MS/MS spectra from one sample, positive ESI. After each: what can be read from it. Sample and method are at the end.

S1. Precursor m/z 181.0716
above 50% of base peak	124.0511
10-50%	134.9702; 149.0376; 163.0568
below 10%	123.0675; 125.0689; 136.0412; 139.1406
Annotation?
Likely formula C7H8N4O2 ([M+H]+, ion C7H9N4O2+). Estimated probability 0.94. RT = 542 s.
Peaks:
123.0675 = C5H7N4+
124.0511 = C5H6N3O+
Candidates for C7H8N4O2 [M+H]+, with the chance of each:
Theophylline, Cn1c(=O)c2[nH]cnc2n(C)c1=O (0.43)
Paraxanthine, Cn1c(O)nc2ncn(C)c2c1=O (0.09)
Cn1c2ncnc-2c(O)n(C)c1=O (0.05)
something else (0.43)

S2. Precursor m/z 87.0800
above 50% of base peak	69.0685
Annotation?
Ion formula C5H11O+; adduct and structure open. Estimated probability 1.00. RT = 826 s.
Peaks:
69.0685 = C5H9+
Candidates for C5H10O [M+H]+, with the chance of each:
Cyclopentanol, OC1CCCC1 (0.16)
2-methyl-3-buten-2-ol, C=CC(C)(C)O (0.06)
2,3-dimethyloxetane, CC1COC1C (0.04)
something else (0.74)

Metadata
Organism: Homo sapiens
MS platform: LTQ Orbitrap Velos (Thermo Scientific)
Preparation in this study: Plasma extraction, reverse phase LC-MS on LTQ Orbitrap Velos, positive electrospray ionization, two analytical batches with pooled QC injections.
Run details: material: maternal plasma
Project: MetaboLights MTBLS146 - GNPS Pregnancy-Induced Metabolic Phenotype Variations in Maternal Plasma
